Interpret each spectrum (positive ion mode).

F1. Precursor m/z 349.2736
81.0701 (116, C6H9+), 95.0853 (79, C7H11+), 107.0857 (82, C8H11+), 121.1010 (84, C9H13+), 133.1007 (93, C10H13+), 149.1328 (82, C11H17+), 175.1485 (82, C13H19+), 303.2686 (289, C21H35O+), 331.2631 (999, C22H35O2+), 349.2739 (89, C22H37O3+ precursor)
ID: Composition C22H37O3+; not identified further. Estimated probability 1.00. Elutes at 5.9 min.

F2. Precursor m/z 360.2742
60.0449 (369, C2H6NO+), 88.0393 (173, C3H6NO2+), 105.8606 (64), 106.0499 (999, C3H8NO3+), 121.8675 (71), 141.9879 (67), 279.1468 (69)
ID: Ion C19H38NO5+, likely [M+H]+ of C19H37NO5; structure open. Estimated probability 0.96. Elutes at 6.2 min.
Structure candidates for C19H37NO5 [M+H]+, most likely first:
O=C(CCCCCCCCCCCCCCCO)NC(CO)C(=O)O (in silico) (0.10)
3-hydroxyhexadecanoyl serine, CCCCCCCCCCCCCC(O)CC(=O)NC(CO)C(=O)O (in silico) (0.04)
none of these (0.86)

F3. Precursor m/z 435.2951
89.0598 (984, C4H9O2+), 101.0961 (185, C6H13O+), 107.0702 (219, C4H11O3+), 111.0441 (202, C6H7O2+), 145.1223 (378, C8H17O2+), 155.0703 (999, C8H11O3+), 157.0861 (150, C8H13O3+), 163.1329 (638, C8H19O3+), 173.0809 (149, C8H13O4+), 217.1069 (181, C10H17O5+)
ID: Putatively Bis[2-(2-butoxyethoxy)ethyl] hexandioate (C22H42O8, [M+H]+): CCCCOCCOCCOC(=O)CCCCC(=O)OCCOCCOCCCC. Elutes at 6.4 min.

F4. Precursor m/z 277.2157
67.0545 (268, C5H7+), 69.0702 (228, C5H9+), 79.0545 (314, C6H7+), 81.0700 (318, C6H9+), 93.0698 (496, C7H9+), 95.0855 (188, C7H11+), 107.0854 (370, C8H11+), 135.1165 (210, C10H15+), 149.1323 (194, C11H17+), 277.2166 (999, C18H29O2+ precursor)
ID: FA 18:4, C18H28O2, [M+H]+ (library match). Elutes at 6.6 min.

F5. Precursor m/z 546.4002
57.0704 (195, C4H9+), 71.0859 (419, C5H11+), 85.1013 (158, C6H13+), 89.0598 (999), 121.0647 (411, C8H9O+), 133.0859 (538), 165.0908 (188, C10H13O2+), 177.1124 (184), 247.2054 (222, C17H27O+), 291.2326 (253, C19H31O2+)
ID: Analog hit: Nonoxynol-9 | CCCCCCCCCc1ccc(OCCOCCOCCOCCOCCOCCOCCOCCOCCO)cc1 | [M+NH4]+ | delta -88.0524 | -C4H8O2. Formula C29H52O8, [M+NH4]+. Elutes at 6.8 min.

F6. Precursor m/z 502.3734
57.0704 (147, C4H9+), 71.0858 (379, C5H11+), 85.1013 (259, C6H13+), 89.0598 (999), 121.0648 (507, C8H9O+), 133.0859 (573), 165.0910 (337, C10H13O2+), 247.2057 (179, C17H27O+), 291.2318 (235), 359.2067 (271, C18H31O7+)
ID: Composition C27H52NO7+; not identified further. Estimated probability 1.00. Elutes at 6.8 min.

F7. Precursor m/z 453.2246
51.0374 (26), 135.1161 (32), 181.0492 (102, C9H9O4+), 203.0313 (999, C9H8NaO4+), 204.0350 (62), 244.1449 (29), 301.7476 (37), 333.0541 (33), 377.2539 (36), 453.2251 (821, C25H34NaO6+ precursor)
ID: Ion C25H34NaO6+, likely [M+Na]+ of C25H34O6; structure open. Estimated probability 0.98. Elutes at 7.0 min.
Structure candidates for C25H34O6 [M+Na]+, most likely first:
Myrothecisin C, CC(=O)OC1CC=C2C(CCC(C)C2(C)Cc2c(O)cc(CO)c(C=O)c2O)C1(C)C (0.16)
Stachybotrysin B, CC(=O)OC1CCC2(C)C(CCC(C)C23Cc2c(O)cc(CO)c(C=O)c2O3)C1(C)C (0.09)
Hongoquercin B, CC(=O)OC1CCC2(C)C3Cc4c(cc(C)c(C(=O)O)c4O)OC3(C)CCC2C1(C)C (0.05)
none of these (0.70)

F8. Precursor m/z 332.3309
50.9916 (32), 52.0337 (32), 58.0655 (199, C3H8N+), 91.0542 (659, C7H7+), 91.8743 (39), 92.0581 (37), 240.2682 (293, C16H34N+), 332.3312 (999, C23H42N+ precursor)
ID: Composition C23H42N+; not identified further. Estimated probability 1.00. Elutes at 7.0 min.

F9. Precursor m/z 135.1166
67.9824 (149), 93.0700 (423, C7H9+), 98.1195 (170), 107.0856 (819, C8H11+), 135.1168 (999, C10H15+ precursor)
ID: Composition C10H15+; not identified further. Estimated probability 0.99. Elutes at 7.8 min.

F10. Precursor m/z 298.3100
50.0748 (43), 57.0704 (41, C4H9+), 71.0860 (58, C5H11+), 162.9986 (42), 228.2323 (155, C14H30NO+), 242.2477 (109, C15H32NO+), 272.9393 (50), 298.3112 (999, C19H40NO+ precursor)
ID: Ion C19H40NO+, likely [M+H]+ of C19H39NO; structure open. Estimated probability 0.95. Elutes at 8.1 min.

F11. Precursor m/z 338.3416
57.0704 (622, C4H9+), 69.0702 (616, C5H9+), 71.0859 (465, C5H11+), 81.0701 (503, C6H9+), 83.0857 (841, C6H11+), 95.0856 (539, C7H11+), 97.1012 (884, C7H13+), 109.1013 (332, C8H13+), 321.3130 (399), 338.3418 (999, C22H44NO+ precursor)
ID: FA 22:1 amide, C22H43NO, [M+H]+ (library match). Elutes at 9.0 min.

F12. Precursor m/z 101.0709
59.0608 (999, C2H7N2+), 60.0448 (71, C2H6NO+), 74.0967 (31), 84.0445 (73, C4H6NO+), 101.0709 (120, C4H9N2O+ precursor)
ID: Ion C4H9N2O+, likely [M+H]+ of C4H8N2O; structure open. Estimated probability 0.82. Elutes at 11.8 min.
Structure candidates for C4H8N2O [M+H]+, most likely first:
N-(1-aminoethylidene)acetamide, CC(=O)N=C(C)N (0.20)
N-(methyliminomethyl)acetamide, CN=CNC(C)=O (0.05)
none of these (0.75)

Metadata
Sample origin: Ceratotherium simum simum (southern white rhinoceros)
MS platform: Q Exactive
Extract: methanol-water (1:1)
Material: feces
Method: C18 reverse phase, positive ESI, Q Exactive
Health: healthy
Sex: female
Dataset: SD Zoo - Rhino fecal samples 2019
Repository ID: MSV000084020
